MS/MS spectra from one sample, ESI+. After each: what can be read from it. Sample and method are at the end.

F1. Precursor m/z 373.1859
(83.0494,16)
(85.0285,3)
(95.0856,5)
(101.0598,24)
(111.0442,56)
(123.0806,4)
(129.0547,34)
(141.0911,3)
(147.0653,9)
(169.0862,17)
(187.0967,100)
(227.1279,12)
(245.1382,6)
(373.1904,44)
Ion formula C18H29O8+; adduct and structure open. Observed at 9.1 min.
Fragment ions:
  83.0494 C5H7O+
  95.0856 C7H11+
  101.0598 C5H9O2+
  111.0442 C6H7O2+
  123.0806 C8H11O+
  129.0547 C6H9O3+
  147.0653 C6H11O4+
  169.0862 C9H13O3+
  187.0967 C9H15O4+
  227.1279 C12H19O4+
  245.1382 C12H21O5+
  373.1904 C18H29O8+ (precursor)

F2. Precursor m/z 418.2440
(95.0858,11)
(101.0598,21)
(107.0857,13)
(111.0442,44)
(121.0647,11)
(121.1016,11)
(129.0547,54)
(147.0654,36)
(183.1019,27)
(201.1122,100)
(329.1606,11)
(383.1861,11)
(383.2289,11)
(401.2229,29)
Ion formula C20H36NO8+; adduct and structure open. Observed at 9.1 min.
Fragment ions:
  95.0858 C7H11+
  101.0598 C5H9O2+
  107.0857 C8H11+
  111.0442 C6H7O2+
  121.0647 C8H9O+
  121.1016 C9H13+
  129.0547 C6H9O3+
  147.0654 C6H11O4+
  183.1019 C10H15O3+
  201.1122 C10H17O4+
  329.1606 C16H25O7+ (loss of C4H11NO)

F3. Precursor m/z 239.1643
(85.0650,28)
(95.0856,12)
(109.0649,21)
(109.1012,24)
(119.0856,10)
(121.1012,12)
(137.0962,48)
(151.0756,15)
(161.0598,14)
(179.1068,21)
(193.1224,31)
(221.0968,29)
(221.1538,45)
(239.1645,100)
Ion formula C14H23O3+; adduct and structure open. Observed at 9.1 min.
Fragment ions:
  85.0650 C5H9O+
  95.0856 C7H11+
  109.0649 C7H9O+
  109.1012 C8H13+
  119.0856 C9H11+
  121.1012 C9H13+
  137.0962 C9H13O+
  151.0756 C9H11O2+ (loss of C5H12O)
  179.1068 C11H15O2+ (loss of C3H8O)
  193.1224 C12H17O2+ (loss of C2H6O)
  221.1538 C14H21O2+ (loss of H2O)
  239.1645 C14H23O3+ (precursor)

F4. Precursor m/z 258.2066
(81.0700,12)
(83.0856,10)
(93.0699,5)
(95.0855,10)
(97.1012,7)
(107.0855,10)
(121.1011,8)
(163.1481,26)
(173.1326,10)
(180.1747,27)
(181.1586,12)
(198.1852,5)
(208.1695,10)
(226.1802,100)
Ion formula C14H28NO3+; adduct and structure open. Likely class: Fatty Acyls. Observed at 9.2 min.
Fragment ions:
  81.0700 C6H9+
  83.0856 C6H11+
  93.0699 C7H9+
  95.0855 C7H11+
  97.1012 C7H13+
  107.0855 C8H11+
  121.1011 C9H13+
  163.1481 C12H19+ (loss of C2H9NO3)
  173.1326 C13H17+ (loss of CH11NO3)
  180.1747 C12H22N+ (loss of C2H6O3)
  181.1586 C12H21O+ (loss of C2H7NO2)
  198.1852 C12H24NO+ (loss of C2H4O2)
  208.1695 C13H22NO+ (loss of CH6O2)
  226.1802 C13H24NO2+ (loss of CH4O)

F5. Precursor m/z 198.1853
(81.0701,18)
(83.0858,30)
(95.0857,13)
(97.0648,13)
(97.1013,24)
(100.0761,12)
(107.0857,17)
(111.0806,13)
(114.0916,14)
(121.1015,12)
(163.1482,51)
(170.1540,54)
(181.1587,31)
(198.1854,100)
Ion formula C12H24NO+; adduct and structure open. Observed at 9.2 min.
Fragment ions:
  81.0701 C6H9+
  83.0858 C6H11+
  95.0857 C7H11+
  97.0648 C6H9O+
  97.1013 C7H13+
  100.0761 C5H10NO+ (loss of C7H14)
  107.0857 C8H11+ (loss of C4H13NO)
  111.0806 C7H11O+ (loss of C5H13N)
  114.0916 C6H12NO+ (loss of C6H12)
  121.1015 C9H13+ (loss of C3H11NO)
  163.1482 C12H19+ (loss of H2O + NH3)
  170.1540 C10H20NO+ (loss of C2H4)
  181.1587 C12H21O+ (loss of NH3)
  198.1854 C12H24NO+ (precursor)

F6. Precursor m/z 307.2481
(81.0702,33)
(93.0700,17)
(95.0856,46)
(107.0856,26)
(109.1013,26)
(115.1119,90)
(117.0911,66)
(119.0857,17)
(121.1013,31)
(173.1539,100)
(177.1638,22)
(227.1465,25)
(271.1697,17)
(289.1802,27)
C16H35O5+; most likely C16H34O5 as [M+H]+. No structure assigned. Observed at 9.2 min.
Fragment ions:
  81.0702 C6H9+
  93.0700 C7H9+
  95.0856 C7H11+
  107.0856 C8H11+
  109.1013 C8H13+
  115.1119 C7H15O+
  117.0911 C6H13O2+
  119.0857 C9H11+
  121.1013 C9H13+
  173.1539 C10H21O2+
  177.1638 C13H21+

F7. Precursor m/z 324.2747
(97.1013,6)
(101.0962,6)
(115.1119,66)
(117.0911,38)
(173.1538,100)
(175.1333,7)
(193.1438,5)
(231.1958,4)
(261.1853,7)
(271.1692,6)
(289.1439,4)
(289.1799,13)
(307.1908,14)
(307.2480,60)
C16H38NO5+; most likely C16H34O5 as [M+NH4]+. No structure assigned. Likely class: Organooxygen compounds. Observed at 9.2 min.
Candidates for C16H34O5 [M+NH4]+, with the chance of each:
  CCCCOCC(C)OCC(C)OCC(C)OCC(C)O: 45%
  3-[3-[3-(3-butoxypropoxy)propoxy]propoxy]propan-1-ol, CCCCOCCCOCCCOCCCOCCCO: 16%
  2-[2-[2-(2-butoxypropoxy)propoxy]propoxy]propan-1-ol, CCCCOC(C)COC(C)COC(C)COC(C)CO: 4%
  something else: 35%
Fragment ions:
  97.1013 C7H13+
  101.0962 C6H13O+
  115.1119 C7H15O+
  117.0911 C6H13O2+
  173.1538 C10H21O2+
  175.1333 C9H19O3+
  193.1438 C9H21O4+
  231.1958 C13H27O3+ (loss of C3H11NO2)
  307.2480 C16H35O5+ (loss of NH3)

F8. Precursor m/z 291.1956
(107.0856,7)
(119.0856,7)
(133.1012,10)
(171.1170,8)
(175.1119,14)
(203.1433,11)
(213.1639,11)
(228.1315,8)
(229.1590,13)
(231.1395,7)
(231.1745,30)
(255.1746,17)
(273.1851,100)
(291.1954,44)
Ion formula C18H27O3+; adduct and structure open. Observed at 9.2 min.
Fragment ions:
  107.0856 C8H11+
  119.0856 C9H11+
  133.1012 C10H13+
  171.1170 C13H15+
  175.1119 C12H15O+
  203.1433 C14H19O+ (loss of C4H8O2)
  213.1639 C16H21+ (loss of C2H6O3)
  229.1590 C16H21O+ (loss of C2H6O2)
  231.1745 C16H23O+ (loss of C2H4O2)
  255.1746 C18H23O+ (loss of 2 H2O)
  273.1851 C18H25O2+ (loss of H2O)
  291.1954 C18H27O3+ (precursor)

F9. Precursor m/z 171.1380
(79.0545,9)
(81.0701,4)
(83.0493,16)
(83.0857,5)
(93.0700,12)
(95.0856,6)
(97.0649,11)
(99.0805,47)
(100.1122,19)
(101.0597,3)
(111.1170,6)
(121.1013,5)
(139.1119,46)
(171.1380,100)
C10H19O2+; most likely C10H18O2 as [M+H]+. No structure assigned. Observed at 9.2 min.
Fragment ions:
  79.0545 C6H7+ (loss of C4H12O2)
  81.0701 C6H9+ (loss of C4H10O2)
  83.0493 C5H7O+ (loss of C5H12O)
  83.0857 C6H11+ (loss of C4H8O2)
  93.0700 C7H9+ (loss of C3H10O2)
  95.0856 C7H11+ (loss of C3H8O2)
  97.0649 C6H9O+ (loss of C4H10O)
  99.0805 C6H11O+ (loss of C4H8O)
  101.0597 C5H9O2+ (loss of C5H10)
  111.1170 C8H15+ (loss of C2H4O2)
  121.1013 C9H13+ (loss of CH6O2)
  139.1119 C9H15O+ (loss of CH4O)
  171.1380 C10H19O2+ (precursor)

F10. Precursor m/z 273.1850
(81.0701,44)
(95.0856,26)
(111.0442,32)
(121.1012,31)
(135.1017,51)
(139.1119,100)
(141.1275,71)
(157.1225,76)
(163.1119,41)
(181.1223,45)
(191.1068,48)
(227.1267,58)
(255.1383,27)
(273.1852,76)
Ion formula C18H25O2+; adduct and structure open. Observed at 9.3 min.
Fragment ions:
  81.0701 C6H9+
  95.0856 C7H11+
  111.0442 C6H7O2+
  121.1012 C9H13+
  139.1119 C9H15O+
  141.1275 C9H17O+
  157.1225 C9H17O2+
  163.1119 C11H15O+
  181.1223 C11H17O2+ (loss of C7H8)
  191.1068 C12H15O2+ (loss of C6H10)
  273.1852 C18H25O2+ (precursor)

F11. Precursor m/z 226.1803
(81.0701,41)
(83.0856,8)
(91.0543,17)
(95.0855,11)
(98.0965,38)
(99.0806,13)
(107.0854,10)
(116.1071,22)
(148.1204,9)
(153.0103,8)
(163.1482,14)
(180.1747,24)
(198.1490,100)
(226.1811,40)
Ion formula C13H24NO2+; adduct and structure open. Observed at 9.3 min.
Fragment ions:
  81.0701 C6H9+
  83.0856 C6H11+
  91.0543 C7H7+
  95.0855 C7H11+
  98.0965 C6H12N+
  99.0806 C6H11O+
  107.0854 C8H11+
  116.1071 C6H14NO+
  163.1482 C12H19+ (loss of CH5NO2)
  180.1747 C12H22N+ (loss of CH2O2)
  198.1490 C11H20NO2+ (loss of C2H4)
  226.1811 C13H24NO2+ (precursor)

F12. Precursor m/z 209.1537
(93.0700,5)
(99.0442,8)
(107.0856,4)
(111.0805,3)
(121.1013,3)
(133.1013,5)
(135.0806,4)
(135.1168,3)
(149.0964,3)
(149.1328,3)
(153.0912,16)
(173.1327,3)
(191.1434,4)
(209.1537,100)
Ion formula C13H21O2+; adduct and structure open. Observed at 9.3 min.
Fragment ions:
  93.0700 C7H9+
  99.0442 C5H7O2+
  107.0856 C8H11+
  111.0805 C7H11O+ (loss of C6H10O)
  121.1013 C9H13+ (loss of C4H8O2)
  133.1013 C10H13+ (loss of C3H8O2)
  135.0806 C9H11O+ (loss of C4H10O)
  135.1168 C10H15+ (loss of C3H6O2)
  149.0964 C10H13O+ (loss of C3H8O)
  149.1328 C11H17+ (loss of C2H4O2)
  153.0912 C9H13O2+ (loss of C4H8)
  173.1327 C13H17+ (loss of 2 H2O)
  191.1434 C13H19O+ (loss of H2O)
  209.1537 C13H21O2+ (precursor)

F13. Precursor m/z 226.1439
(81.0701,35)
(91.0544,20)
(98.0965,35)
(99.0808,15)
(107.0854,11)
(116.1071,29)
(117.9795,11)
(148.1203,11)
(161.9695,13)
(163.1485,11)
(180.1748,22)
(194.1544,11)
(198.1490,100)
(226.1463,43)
Ion formula C12H20NO3+; adduct and structure open. Observed at 9.3 min.
Fragment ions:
  81.0701 C6H9+
  91.0544 C7H7+
  98.0965 C6H12N+
  99.0808 C6H11O+
  107.0854 C8H11+
  116.1071 C6H14NO+
  198.1490 C11H20NO2+ (loss of CO)
  226.1463 C12H20NO3+ (precursor)

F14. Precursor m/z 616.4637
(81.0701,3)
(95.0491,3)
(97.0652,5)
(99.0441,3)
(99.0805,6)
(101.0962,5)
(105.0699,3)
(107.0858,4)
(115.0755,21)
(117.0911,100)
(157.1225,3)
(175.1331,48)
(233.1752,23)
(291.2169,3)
[M+NH4]+ of C30H62O11: PPG (10), CC(O)COC(C)COC(C)COC(C)COC(C)COC(C)COC(C)COC(C)COC(C)COC(C)CO, or an isomer much like it. Observed at 9.3 min.
Candidates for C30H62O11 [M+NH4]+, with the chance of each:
  PPG (10), CC(O)COC(C)COC(C)COC(C)COC(C)COC(C)COC(C)COC(C)COC(C)COC(C)CO: 47%
  CC(O)COC(C)COC(C)COC(C)COC(C)COCC(C)OCC(C)OCC(C)OCC(C)OCC(C)O: 10%
  something else: 43%
Fragment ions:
  97.0652 C6H9O+
  99.0805 C6H11O+
  101.0962 C6H13O+
  115.0755 C6H11O2+
  117.0911 C6H13O2+
  175.1331 C9H19O3+
  233.1752 C12H25O4+

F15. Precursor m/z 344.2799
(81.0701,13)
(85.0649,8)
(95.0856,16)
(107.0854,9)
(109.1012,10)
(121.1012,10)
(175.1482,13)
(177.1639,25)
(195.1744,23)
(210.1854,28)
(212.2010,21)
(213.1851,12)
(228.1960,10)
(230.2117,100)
Ion formula C19H38NO4+; adduct and structure open. Observed at 9.3 min.
Fragment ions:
  81.0701 C6H9+
  85.0649 C5H9O+
  95.0856 C7H11+
  107.0854 C8H11+
  109.1012 C8H13+
  121.1012 C9H13+
  175.1482 C13H19+
  177.1639 C13H21+
  195.1744 C13H23O+
  210.1854 C13H24NO+
  212.2010 C13H26NO+
  213.1851 C13H25O2+
  228.1960 C13H26NO2+
  230.2117 C13H28NO2+

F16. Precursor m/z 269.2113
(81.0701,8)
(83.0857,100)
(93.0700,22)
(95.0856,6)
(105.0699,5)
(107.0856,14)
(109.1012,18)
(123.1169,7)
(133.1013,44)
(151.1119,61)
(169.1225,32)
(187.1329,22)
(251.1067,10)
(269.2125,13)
Ion formula C16H29O3+; adduct and structure open. Observed at 9.3 min.
Fragment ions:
  81.0701 C6H9+
  83.0857 C6H11+
  93.0700 C7H9+
  95.0856 C7H11+
  105.0699 C8H9+
  107.0856 C8H11+
  109.1012 C8H13+
  123.1169 C9H15+
  133.1013 C10H13+
  151.1119 C10H15O+
  169.1225 C10H17O2+
  187.1329 C10H19O3+ (loss of C6H10)
  269.2125 C16H29O3+ (precursor)

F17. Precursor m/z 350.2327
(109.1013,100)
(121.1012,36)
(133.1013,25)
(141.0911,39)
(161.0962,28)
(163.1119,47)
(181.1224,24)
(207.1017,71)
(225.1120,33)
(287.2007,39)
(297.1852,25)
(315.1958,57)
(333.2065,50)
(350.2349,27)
C20H32NO4+; most likely C20H28O4 as [M+NH4]+. No structure assigned. Observed at 9.3 min.
Fragment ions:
  109.1013 C8H13+
  121.1012 C9H13+
  133.1013 C10H13+
  141.0911 C8H13O2+
  161.0962 C11H13O+
  163.1119 C11H15O+
  181.1224 C11H17O2+
  207.1017 C12H15O3+
  225.1120 C12H17O4+
  287.2007 C19H27O2+ (loss of CH5NO2)
  297.1852 C20H25O2+ (loss of 2 H2O + NH3)
  315.1958 C20H27O3+ (loss of H2O + NH3)
  333.2065 C20H29O4+ (loss of NH3)
  350.2349 C20H32NO4+ (precursor)

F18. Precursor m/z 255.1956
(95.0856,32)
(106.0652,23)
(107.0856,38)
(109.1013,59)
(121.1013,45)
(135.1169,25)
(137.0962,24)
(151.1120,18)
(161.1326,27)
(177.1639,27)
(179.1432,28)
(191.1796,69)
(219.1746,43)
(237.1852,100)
Ion formula C15H27O3+; adduct and structure open. Observed at 9.4 min.
Fragment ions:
  95.0856 C7H11+
  107.0856 C8H11+
  109.1013 C8H13+
  121.1013 C9H13+
  135.1169 C10H15+
  137.0962 C9H13O+
  151.1120 C10H15O+
  161.1326 C12H17+ (loss of C3H10O3)
  177.1639 C13H21+ (loss of C2H6O3)
  179.1432 C12H19O+ (loss of C3H8O2)
  191.1796 C14H23+ (loss of CH2O2 + H2O)
  219.1746 C15H23O+ (loss of 2 H2O)
  237.1852 C15H25O2+ (loss of H2O)

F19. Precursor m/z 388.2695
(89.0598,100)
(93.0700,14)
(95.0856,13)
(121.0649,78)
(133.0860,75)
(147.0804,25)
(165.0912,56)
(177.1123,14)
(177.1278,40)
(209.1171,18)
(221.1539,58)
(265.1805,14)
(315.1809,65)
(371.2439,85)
C20H38NO6+; most likely C20H34O6 as [M+NH4]+. No structure assigned. Observed at 9.4 min.
Candidates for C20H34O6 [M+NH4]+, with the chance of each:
  CC(C)(C)c1ccc(OCCOCCOCCOCCOCCO)cc1 (in silico): 16%
  something else: 84%
Fragment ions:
  89.0598 C4H9O2+
  93.0700 C7H9+
  95.0856 C7H11+
  121.0649 C8H9O+
  133.0860 C6H13O3+
  147.0804 C10H11O+
  165.0912 C10H13O2+
  177.1123 C8H17O4+
  177.1278 C12H17O+
  209.1171 C12H17O3+
  315.1809 C16H27O6+ (loss of C4H11N)
  371.2439 C20H35O6+ (loss of NH3)

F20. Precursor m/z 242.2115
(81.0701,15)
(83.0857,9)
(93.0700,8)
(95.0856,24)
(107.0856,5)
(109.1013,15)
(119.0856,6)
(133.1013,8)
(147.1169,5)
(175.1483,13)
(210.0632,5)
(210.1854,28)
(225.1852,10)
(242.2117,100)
Ion formula C14H28NO2+; adduct and structure open. Observed at 9.4 min.
Fragment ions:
  81.0701 C6H9+
  83.0857 C6H11+
  93.0700 C7H9+
  95.0856 C7H11+
  107.0856 C8H11+
  109.1013 C8H13+
  119.0856 C9H11+
  133.1013 C10H13+
  147.1169 C11H15+ (loss of C3H13NO2)
  175.1483 C13H19+ (loss of CH9NO2)
  210.1854 C13H24NO+ (loss of CH4O)
  225.1852 C14H25O2+ (loss of NH3)
  242.2117 C14H28NO2+ (precursor)

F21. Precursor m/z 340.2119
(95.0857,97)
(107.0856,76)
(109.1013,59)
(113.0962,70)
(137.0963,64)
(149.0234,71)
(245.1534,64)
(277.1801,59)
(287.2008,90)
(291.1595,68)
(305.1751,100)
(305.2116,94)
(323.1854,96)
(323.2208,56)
C18H30NO5+; most likely C18H26O5 as [M+NH4]+. No structure assigned. Observed at 9.4 min.
Fragment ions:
  95.0857 C7H11+
  107.0856 C8H11+
  109.1013 C8H13+
  113.0962 C7H13O+
  137.0963 C9H13O+
  149.0234 C8H5O3+
  245.1534 C16H21O2+ (loss of C2H9NO3)
  277.1801 C17H25O3+ (loss of CH5NO2)
  291.1595 C17H23O4+ (loss of CH7NO)
  305.1751 C18H25O4+ (loss of H2O + NH3)
  323.1854 C18H27O5+ (loss of NH3)

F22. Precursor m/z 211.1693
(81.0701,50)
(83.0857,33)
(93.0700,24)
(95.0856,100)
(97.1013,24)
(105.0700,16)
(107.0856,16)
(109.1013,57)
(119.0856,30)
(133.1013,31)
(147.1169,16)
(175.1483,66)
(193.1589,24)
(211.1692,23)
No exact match. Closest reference: 3-hydroxylauric acid, CCCCCCCCCC(O)CC(=O)O ([M+H-H2O]+ 199.1693), shifted by +12.0000 (+C). That gives C13H23O2+. The scaffold is a hypothesis. Observed at 9.4 min.
Fragment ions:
  81.0701 C6H9+
  83.0857 C6H11+
  93.0700 C7H9+
  95.0856 C7H11+
  97.1013 C7H13+
  105.0700 C8H9+
  107.0856 C8H11+
  109.1013 C8H13+
  133.1013 C10H13+ (loss of C3H10O2)
  147.1169 C11H15+ (loss of C2H8O2)
  175.1483 C13H19+ (loss of 2 H2O)
  193.1589 C13H21O+ (loss of H2O)
  211.1692 C13H23O2+ (precursor)

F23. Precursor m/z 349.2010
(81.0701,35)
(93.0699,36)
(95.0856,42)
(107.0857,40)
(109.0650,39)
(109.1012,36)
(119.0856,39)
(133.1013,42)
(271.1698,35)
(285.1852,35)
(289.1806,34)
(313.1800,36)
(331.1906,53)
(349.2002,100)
Ion formula C20H29O5+; adduct and structure open. Observed at 9.5 min.
Fragment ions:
  81.0701 C6H9+
  93.0699 C7H9+
  95.0856 C7H11+
  107.0857 C8H11+
  109.0650 C7H9O+
  109.1012 C8H13+
  119.0856 C9H11+
  133.1013 C10H13+
  271.1698 C18H23O2+ (loss of C2H6O3)
  285.1852 C19H25O2+ (loss of CH2O2 + H2O)
  289.1806 C18H25O3+ (loss of C2H4O2)
  313.1800 C20H25O3+ (loss of 2 H2O)
  331.1906 C20H27O4+ (loss of H2O)
  349.2002 C20H29O5+ (precursor)

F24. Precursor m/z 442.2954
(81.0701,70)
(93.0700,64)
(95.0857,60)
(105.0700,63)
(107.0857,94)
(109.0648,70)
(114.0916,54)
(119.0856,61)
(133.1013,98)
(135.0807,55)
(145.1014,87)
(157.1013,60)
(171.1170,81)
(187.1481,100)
Ion formula C27H40NO4+; adduct and structure open. Observed at 9.5 min.
Fragment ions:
  81.0701 C6H9+
  93.0700 C7H9+
  95.0857 C7H11+
  105.0700 C8H9+
  107.0857 C8H11+
  109.0648 C7H9O+
  114.0916 C6H12NO+
  119.0856 C9H11+
  133.1013 C10H13+
  135.0807 C9H11O+
  145.1014 C11H13+
  157.1013 C12H13+
  171.1170 C13H15+
  187.1481 C14H19+

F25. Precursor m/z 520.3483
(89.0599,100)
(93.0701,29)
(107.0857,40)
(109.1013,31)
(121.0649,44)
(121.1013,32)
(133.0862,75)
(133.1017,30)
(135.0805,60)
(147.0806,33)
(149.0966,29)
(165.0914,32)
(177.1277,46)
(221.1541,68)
C26H50NO9+; most likely C26H46O9 as [M+NH4]+. No structure assigned. Observed at 9.5 min.
Fragment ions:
  89.0599 C4H9O2+
  93.0701 C7H9+
  107.0857 C8H11+
  109.1013 C8H13+
  121.0649 C8H9O+
  121.1013 C9H13+
  133.0862 C6H13O3+
  133.1017 C10H13+
  135.0805 C9H11O+
  147.0806 C10H11O+
  149.0966 C10H13O+
  165.0914 C10H13O2+
  177.1277 C12H17O+
  221.1541 C14H21O2+

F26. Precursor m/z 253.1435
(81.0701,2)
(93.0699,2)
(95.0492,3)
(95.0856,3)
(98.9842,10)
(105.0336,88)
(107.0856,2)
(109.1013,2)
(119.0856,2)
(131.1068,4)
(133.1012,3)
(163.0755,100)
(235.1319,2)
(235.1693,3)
C14H21O4+; most likely C14H20O4 as [M+H]+. No structure assigned. Observed at 9.5 min.
Fragment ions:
  105.0336 C7H5O+
  163.0755 C10H11O2+ (loss of C4H10O2)

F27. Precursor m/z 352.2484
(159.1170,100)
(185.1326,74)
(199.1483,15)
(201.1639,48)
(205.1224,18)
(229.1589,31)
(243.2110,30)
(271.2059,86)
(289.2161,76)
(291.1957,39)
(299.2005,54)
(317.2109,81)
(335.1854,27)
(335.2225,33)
C20H34NO4+; most likely C20H30O4 as [M+NH4]+. No structure assigned. Observed at 9.5 min.
Fragment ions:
  159.1170 C12H15+
  185.1326 C14H17+
  201.1639 C15H21+
  205.1224 C13H17O2+
  243.2110 C18H27+
  271.2059 C19H27O+ (loss of CH7NO3)
  289.2161 C19H29O2+ (loss of CH5NO2)
  291.1957 C18H27O3+ (loss of C2H7NO)
  299.2005 C20H27O2+ (loss of 2 H2O + NH3)
  317.2109 C20H29O3+ (loss of H2O + NH3)
  335.2225 C20H31O4+ (loss of NH3)

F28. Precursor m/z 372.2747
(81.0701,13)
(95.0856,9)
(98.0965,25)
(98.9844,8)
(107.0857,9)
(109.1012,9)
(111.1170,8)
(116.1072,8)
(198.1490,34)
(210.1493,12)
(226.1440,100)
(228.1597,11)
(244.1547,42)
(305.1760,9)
Ion formula C20H38NO5+; adduct and structure open. Observed at 9.5 min.
Fragment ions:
  81.0701 C6H9+
  95.0856 C7H11+
  98.0965 C6H12N+
  107.0857 C8H11+
  109.1012 C8H13+
  111.1170 C8H15+
  116.1072 C6H14NO+
  198.1490 C11H20NO2+
  210.1493 C12H20NO2+
  226.1440 C12H20NO3+
  228.1597 C12H22NO3+
  244.1547 C12H22NO4+

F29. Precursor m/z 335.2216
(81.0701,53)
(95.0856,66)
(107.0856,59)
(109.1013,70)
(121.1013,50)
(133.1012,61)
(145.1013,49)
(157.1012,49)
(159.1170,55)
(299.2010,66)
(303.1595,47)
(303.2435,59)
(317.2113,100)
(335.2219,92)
Ion formula C20H31O4+; adduct and structure open. May be an in-source fragment of F27. Observed at 9.5 min.
Fragment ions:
  81.0701 C6H9+
  95.0856 C7H11+
  107.0856 C8H11+
  109.1013 C8H13+
  121.1013 C9H13+
  133.1012 C10H13+
  145.1013 C11H13+
  157.1012 C12H13+
  159.1170 C12H15+
  299.2010 C20H27O2+ (loss of 2 H2O)
  317.2113 C20H29O3+ (loss of H2O)
  335.2219 C20H31O4+ (precursor)

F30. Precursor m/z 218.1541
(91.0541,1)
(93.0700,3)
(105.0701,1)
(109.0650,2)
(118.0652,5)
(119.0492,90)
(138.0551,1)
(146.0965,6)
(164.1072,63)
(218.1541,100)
C14H20NO+; most likely C14H19NO as [M+H]+. No structure assigned. Observed at 9.5 min.
Fragment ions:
  118.0652 C8H8N+
  119.0492 C8H7O+ (loss of C6H13N)
  146.0965 C10H12N+ (loss of C4H8O)
  164.1072 C10H14NO+ (loss of C4H6)
  218.1541 C14H20NO+ (precursor)

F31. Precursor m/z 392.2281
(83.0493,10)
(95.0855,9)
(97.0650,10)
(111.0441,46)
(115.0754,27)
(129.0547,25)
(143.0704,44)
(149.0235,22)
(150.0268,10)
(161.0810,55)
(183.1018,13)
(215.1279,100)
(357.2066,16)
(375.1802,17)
C18H34NO8+; most likely C18H30O8 as [M+NH4]+. No structure assigned. Observed at 9.6 min.
Fragment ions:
  83.0493 C5H7O+
  95.0855 C7H11+
  97.0650 C6H9O+
  111.0441 C6H7O2+
  115.0754 C6H11O2+
  129.0547 C6H9O3+
  143.0704 C7H11O3+
  149.0235 C8H5O3+
  161.0810 C7H13O4+
  183.1018 C10H15O3+
  215.1279 C11H19O4+

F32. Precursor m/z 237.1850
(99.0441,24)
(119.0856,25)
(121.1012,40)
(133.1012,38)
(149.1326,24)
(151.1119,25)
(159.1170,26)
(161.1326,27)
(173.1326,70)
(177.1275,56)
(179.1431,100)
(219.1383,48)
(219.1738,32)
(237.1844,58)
C15H25O2+; most likely C15H24O2 as [M+H]+. No structure assigned. Observed at 9.6 min.
Fragment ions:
  99.0441 C5H7O2+
  119.0856 C9H11+
  121.1012 C9H13+
  133.1012 C10H13+
  149.1326 C11H17+ (loss of C4H8O2)
  151.1119 C10H15O+ (loss of C5H10O)
  159.1170 C12H15+ (loss of C3H10O2)
  161.1326 C12H17+ (loss of C3H8O2)
  173.1326 C13H17+ (loss of C2H8O2)
  177.1275 C12H17O+ (loss of C3H8O)
  179.1431 C12H19O+ (loss of C3H6O)
  219.1738 C15H23O+ (loss of H2O)
  237.1844 C15H25O2+ (precursor)

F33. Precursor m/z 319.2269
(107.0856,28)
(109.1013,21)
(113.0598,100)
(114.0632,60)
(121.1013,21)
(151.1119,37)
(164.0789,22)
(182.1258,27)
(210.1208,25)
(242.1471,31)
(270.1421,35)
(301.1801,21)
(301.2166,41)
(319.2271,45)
Ion formula C20H31O3+; adduct and structure open. Observed at 9.6 min.
Fragment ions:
  107.0856 C8H11+
  109.1013 C8H13+
  113.0598 C6H9O2+
  121.1013 C9H13+
  151.1119 C10H15O+
  301.2166 C20H29O2+ (loss of H2O)
  319.2271 C20H31O3+ (precursor)

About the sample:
Source given for the study: environmental samples
Mass spectrometer: Q Exactive
Study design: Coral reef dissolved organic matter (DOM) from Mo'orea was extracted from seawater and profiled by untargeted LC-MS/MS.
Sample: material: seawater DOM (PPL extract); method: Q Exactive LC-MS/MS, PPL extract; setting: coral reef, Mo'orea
Title: Experimental and Environmental Metabolomics of Coral Reef DOM from Moorea, Polynesia (2019)
Keywords: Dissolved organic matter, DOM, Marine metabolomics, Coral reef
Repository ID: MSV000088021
